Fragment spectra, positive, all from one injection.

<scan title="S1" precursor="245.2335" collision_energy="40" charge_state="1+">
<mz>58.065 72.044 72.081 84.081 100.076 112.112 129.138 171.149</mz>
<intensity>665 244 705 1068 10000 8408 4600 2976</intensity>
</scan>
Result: Peaks explained: 171.149 C9H19N2O+, 129.138 C7H17N2+, 112.112 C7H14N+, 100.076 C5H10NO+. Level 2: N1-acetylspermine | C12H28N4O | [M+H]+ | CC(=O)NCCCNCCCCNCCCN. Compound class: Carboxylic acids and derivatives. Retention time: 9.3 min.

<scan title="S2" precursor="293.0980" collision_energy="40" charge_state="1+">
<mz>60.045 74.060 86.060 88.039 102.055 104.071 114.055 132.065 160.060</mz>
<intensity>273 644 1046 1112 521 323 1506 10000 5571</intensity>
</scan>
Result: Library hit: EDTA; C10H16N2O8; [M+H]+; O=C(O)CN(CCN(CC(=O)O)CC(=O)O)CC(=O)O. Class: Organic acids and derivatives > Carboxylic acids and derivatives. Retention time: 12.1 min.

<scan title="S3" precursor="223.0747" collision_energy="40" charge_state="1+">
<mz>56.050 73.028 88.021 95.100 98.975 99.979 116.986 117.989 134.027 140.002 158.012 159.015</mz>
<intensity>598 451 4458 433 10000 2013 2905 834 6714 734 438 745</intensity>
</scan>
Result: Assigned ions: 134.027 C4H8NO2S+, 98.975 H3O4S+, 88.021 C3H6NS+. C7H14N2O4S, seen as [M+H]+; assigned to Cystathionine, NC(CCSCC(N)C(=O)O)C(=O)O. Class: Carboxylic acids and derivatives. Retention time: 13.3 min.
Structure candidates for C7H14N2O4S [M+H]+, most likely first: Cystathionine, NC(CCSCC(N)C(=O)O)C(=O)O 97% | something else 3%

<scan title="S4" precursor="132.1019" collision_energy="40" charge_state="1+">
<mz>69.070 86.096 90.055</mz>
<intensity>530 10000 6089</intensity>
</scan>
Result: Fragments: 90.055 C3H8NO2+, 86.096 C5H12N+, 69.070 C5H9+. Ion C6H14NO2+, likely [M+H]+ of C6H13NO2; structure open. Class: Carboxylic acids and derivatives. Retention time: 9.7 min.
Structure candidates for C6H13NO2 [M+H]+, most likely first: Leucine, CC(C)CC(N)C(=O)O 33% | Isoleucine, CCC(C)C(N)C(=O)O 6% | something else 61%

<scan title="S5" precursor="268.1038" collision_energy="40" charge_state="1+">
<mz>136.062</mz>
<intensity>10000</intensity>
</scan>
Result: C10H13N5O4, seen as [M+H]+; assigned to Adenosine, Nc1ncnc2c1ncn2C1OC(CO)C(O)C1O. Class: Purine nucleosides. Retention time: 9.6 min.
Structure candidates for C10H13N5O4 [M+H]+, most likely first: Adenosine, Nc1ncnc2c1ncn2C1OC(CO)C(O)C1O 91% | something else 9%

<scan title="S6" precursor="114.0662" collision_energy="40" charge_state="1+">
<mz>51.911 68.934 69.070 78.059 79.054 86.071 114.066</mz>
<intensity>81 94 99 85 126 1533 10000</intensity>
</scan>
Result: Composition C4H8N3O+; not identified further. May be an in-source fragment. Retention time: 12.5 min.

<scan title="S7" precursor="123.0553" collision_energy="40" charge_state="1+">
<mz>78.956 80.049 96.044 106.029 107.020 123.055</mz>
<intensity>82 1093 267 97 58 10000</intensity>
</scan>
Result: Fragments: 106.029 C6H4NO+, 96.044 C5H6NO+, 80.049 C5H6N+. C6H6N2O, seen as [M+H]+; assigned to Nicotinamide, NC(=O)c1cccnc1. Class: Pyridines and derivatives. Retention time: 14.7 min.
Structure candidates for C6H6N2O [M+H]+, most likely first: Nicotinamide, NC(=O)c1cccnc1 91% | something else 9%

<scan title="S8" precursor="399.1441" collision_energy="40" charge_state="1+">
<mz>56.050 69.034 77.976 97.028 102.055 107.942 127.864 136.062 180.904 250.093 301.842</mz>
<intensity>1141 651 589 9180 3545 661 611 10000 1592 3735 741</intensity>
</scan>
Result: Diagnostic: 136.062 protonated adenine. [M+H]+, C15H22N6O5S, C[S+](CCC(N)C(=O)[O-])CC1OC(n2cnc3c(N)ncnc32)C(O)C1O, S-adenosyl-L-methionine [level 2]. (Nucleosides, nucleotides, and analogues > 5-deoxyribonucleosides). Retention time: 13.9 min.

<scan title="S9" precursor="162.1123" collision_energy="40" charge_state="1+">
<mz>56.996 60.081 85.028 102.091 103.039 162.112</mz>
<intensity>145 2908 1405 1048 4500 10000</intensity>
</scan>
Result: Assigned ions: 103.039 C4H7O3+, 102.091 C5H12NO+, 85.028 C4H5O2+, 60.081 C3H10N+. Composition C7H16NO3+; not identified further. Retention time: 9.8 min.

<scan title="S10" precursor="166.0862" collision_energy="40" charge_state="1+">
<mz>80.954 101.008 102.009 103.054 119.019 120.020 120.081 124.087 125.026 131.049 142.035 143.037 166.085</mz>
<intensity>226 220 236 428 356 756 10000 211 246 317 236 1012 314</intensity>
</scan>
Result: Peaks explained: 120.081 C8H10N+, 103.054 C8H7+. C9H11NO2, seen as [M+H]+; assigned to Phenylalanine, NC(Cc1ccccc1)C(=O)O. Class: Carboxylic acids and derivatives. Retention time: 9.9 min.
Structure candidates for C9H11NO2 [M+H]+, most likely first: Phenylalanine, NC(Cc1ccccc1)C(=O)O 91% | something else 9%

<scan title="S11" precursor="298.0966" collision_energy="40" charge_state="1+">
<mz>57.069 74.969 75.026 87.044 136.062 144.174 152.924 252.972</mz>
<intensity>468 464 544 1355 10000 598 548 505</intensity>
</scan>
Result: Peaks explained: 136.062 C5H6N5+, 87.044 C4H7O2+, 75.026 C3H7S+. 5'-methylthioadenosine, CSCC1OC(n2cnc3c(N)ncnc32)C(O)C1O or a close isomer (C11H15N5O3S, [M+H]+). Class: 5'-deoxyribonucleosides. Retention time: 15.2 min.
Structure candidates for C11H15N5O3S [M+H]+, most likely first: 5'-methylthioadenosine, CSCC1OC(n2cnc3c(N)ncnc32)C(O)C1O 46% | something else 54%

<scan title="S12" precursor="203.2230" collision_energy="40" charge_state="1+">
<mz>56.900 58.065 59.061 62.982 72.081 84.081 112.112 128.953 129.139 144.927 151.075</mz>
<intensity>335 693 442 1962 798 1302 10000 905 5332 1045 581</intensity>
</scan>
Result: Main product ions: 129.139 C7H17N2+, 84.081 C5H10N+, 72.081 C4H10N+, 58.065 C3H8N+. C10H26N4, seen as [M+H]+. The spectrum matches Spermine, NCCCNCCCCNCCCN (MSI level 2). Compound class: Organic nitrogen compounds > Organonitrogen compounds. Retention time: 11.5 min.

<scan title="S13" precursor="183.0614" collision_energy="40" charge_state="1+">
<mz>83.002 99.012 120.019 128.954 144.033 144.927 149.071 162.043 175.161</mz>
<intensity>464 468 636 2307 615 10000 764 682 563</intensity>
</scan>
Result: Unassigned. Retention time: 9.9 min.

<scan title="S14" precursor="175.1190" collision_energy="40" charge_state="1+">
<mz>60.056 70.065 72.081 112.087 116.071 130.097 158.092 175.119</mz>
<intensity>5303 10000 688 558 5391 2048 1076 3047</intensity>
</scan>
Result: Fragment formulas: 158.092 C6H12N3O2+, 130.097 C5H12N3O+, 116.071 C5H10NO2+, 70.065 C4H8N+. [M+H]+, C6H14N4O2, N=C(N)NCCCC(N)C(=O)O, Arginine [level 2]. (Organic acids and derivatives / Carboxylic acids and derivatives). Retention time: 14.8 min.

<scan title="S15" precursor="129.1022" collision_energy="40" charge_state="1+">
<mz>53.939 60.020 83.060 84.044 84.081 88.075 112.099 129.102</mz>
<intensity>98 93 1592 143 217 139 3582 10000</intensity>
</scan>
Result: Main product ions: 84.081 C5H10N+, 83.060 C4H7N2+. Composition C6H13N2O+; not identified further. Retention time: 12.7 min.
Structure candidates for C6H12N2O [M+H]+, most likely first: CCC1=NCCCN1O 7% | 1-ethyl-3-hydroxy-2-methyl-2H-imidazole, CCN1C=CN(O)C1C 6% | 1-oxido-4-aza-1-azoniabicyclo[2.2.2]octane, [O-][N+]12CCN(CC1)CC2 5% | CCN1CCCC1=NO (in silico) 5% | something else 77%

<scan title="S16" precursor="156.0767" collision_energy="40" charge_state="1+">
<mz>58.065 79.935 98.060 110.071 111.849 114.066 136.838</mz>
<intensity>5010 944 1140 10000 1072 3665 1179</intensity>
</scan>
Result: Ion C6H10N3O2+, likely [M+H]+ of C6H9N3O2; structure open. Retention time: 13.7 min.
Structure candidates for C6H9N3O2 [M+H]+, most likely first: histidine, NC(Cc1c[nH]cn1)C(=O)O 28% | something else 72%

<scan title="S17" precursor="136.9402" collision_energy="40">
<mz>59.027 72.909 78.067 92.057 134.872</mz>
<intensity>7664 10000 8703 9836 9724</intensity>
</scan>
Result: No annotation. Retention time: 9.5 min.

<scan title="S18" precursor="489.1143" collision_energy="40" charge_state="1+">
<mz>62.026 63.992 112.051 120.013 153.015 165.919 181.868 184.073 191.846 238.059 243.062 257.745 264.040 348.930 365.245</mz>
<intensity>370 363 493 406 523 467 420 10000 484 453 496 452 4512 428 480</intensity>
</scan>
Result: Assigned ions: 243.062 C7H16O7P+, 184.073 C5H15NO4P+, 153.015 C2H5N2O6+. Composition C14H27N4O11P2+; not identified further. Class: Pyrimidine nucleotides. Retention time: 12.1 min.

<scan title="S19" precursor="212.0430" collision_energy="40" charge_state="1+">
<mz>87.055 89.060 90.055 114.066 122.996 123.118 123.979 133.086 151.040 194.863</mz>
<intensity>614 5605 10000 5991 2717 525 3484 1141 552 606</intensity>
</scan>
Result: Assigned ions: 123.979 CH3NO4P+, 114.066 C4H8N3O+, 90.055 C3H8NO2+, 87.055 C3H7N2O+. Level 3: C4H10N3O5P | [M+H]+ | Phosphocreatine or isomer | CN(CC(=O)O)C(=N)NP(=O)(O)O. Class: Organic acids and derivatives / Carboxylic acids and derivatives. Retention time: 12.4 min.

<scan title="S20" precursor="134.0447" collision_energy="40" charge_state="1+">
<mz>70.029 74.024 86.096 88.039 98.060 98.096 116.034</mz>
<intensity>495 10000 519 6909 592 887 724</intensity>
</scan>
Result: Fragments: 116.034 C4H6NO3+, 88.039 C3H6NO2+, 74.024 C2H4NO2+. C4H7NO4, seen as [M+H]+; assigned to Aspartic acid, NC(CC(=O)O)C(=O)O. Class: Carboxylic acids and derivatives. Retention time: 11.0 min.
Structure candidates for C4H7NO4 [M+H]+, most likely first: Aspartic acid, NC(CC(=O)O)C(=O)O 96% | something else 4%

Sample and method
Species: Homo sapiens
Mass spectrometer: Thermo Q Exactive Plus Orbitrap
Clinical group: glioblastoma
Material: tumor-infiltrating myeloid cells
Run details: chromatography: HILIC; Water''s Xbridge amide (100 x 3mm, 3.5 um); treatment: Tumor
Dataset: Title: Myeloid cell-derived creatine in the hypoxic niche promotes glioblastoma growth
